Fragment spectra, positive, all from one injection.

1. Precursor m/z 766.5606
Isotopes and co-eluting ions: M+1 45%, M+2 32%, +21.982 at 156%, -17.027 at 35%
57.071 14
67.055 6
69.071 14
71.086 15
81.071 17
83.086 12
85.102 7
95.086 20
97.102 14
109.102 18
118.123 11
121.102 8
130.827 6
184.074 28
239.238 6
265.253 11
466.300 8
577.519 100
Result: Ion formula C40H81NO10P+; adduct and structure open. Class: Glycerophospholipids. (p = 0.97). Retention 2.6 min. CE 30.
Peaks:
- 57.071 C4H9+
- 67.055 C5H7+
- 69.071 C5H9+
- 71.086 C5H11+
- 81.071 C6H9+
- 83.086 C6H11+
- 85.102 C6H13+
- 95.086 C7H11+
- 97.102 C7H13+
- 109.102 C8H13+
- 121.102 C9H13+
- 184.074 C5H15NO4P+
- 239.238 C16H31O+
- 265.253 C18H33O+
- 577.519 C37H69O4+ (loss of C3H12NO6P)

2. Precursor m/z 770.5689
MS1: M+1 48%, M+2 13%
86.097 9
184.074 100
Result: Ion formula C43H81NO8P+; adduct and structure open. Class: Glycerophospholipids. (p = 1.00). Retention 2.7 min. CE 30.
Peaks:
- 86.097 C5H12N+
- 184.074 C5H15NO4P+

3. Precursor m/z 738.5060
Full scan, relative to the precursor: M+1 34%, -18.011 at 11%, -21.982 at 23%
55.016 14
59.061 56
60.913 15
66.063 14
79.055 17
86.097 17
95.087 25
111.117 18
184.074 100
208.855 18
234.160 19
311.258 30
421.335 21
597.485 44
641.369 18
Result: Ion formula C39H74NNaO8P+; adduct and structure open. This ion alone may not settle the call. (p = 0.98). Retention 2.7 min. CE 30.
Peaks:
- 55.016 CH4NaO+
- 79.055 C6H7+
- 86.097 C5H12N+
- 95.087 C7H11+
- 111.117 C8H15+
- 421.335 C26H45O4+

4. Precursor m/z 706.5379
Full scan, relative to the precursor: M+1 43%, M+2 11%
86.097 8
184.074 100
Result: [M+H]+ of PC 30:0, C38H76NO8P. (p = 0.93). Retention 2.7 min. CE 30.
Peaks:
- 86.097 C5H12N+
- 184.074 C5H15NO4P+

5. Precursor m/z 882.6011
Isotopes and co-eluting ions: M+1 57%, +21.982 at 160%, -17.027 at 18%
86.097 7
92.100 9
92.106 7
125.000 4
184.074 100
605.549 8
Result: Lipid: PC 44:10 (C52H84NO8P, [M+H]+). Retention 2.7 min. CE 30.
Peaks:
- 86.097 C5H12N+
- 125.000 C2H6O4P+
- 184.074 C5H15NO4P+

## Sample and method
Sample origin: Homo sapiens
MS platform: Thermo Q Exactive Orbitrap
Method: positive ion mode, C18 reversed phase
Material: melanoma cells
Extract: methanol
Strain: A375
Sample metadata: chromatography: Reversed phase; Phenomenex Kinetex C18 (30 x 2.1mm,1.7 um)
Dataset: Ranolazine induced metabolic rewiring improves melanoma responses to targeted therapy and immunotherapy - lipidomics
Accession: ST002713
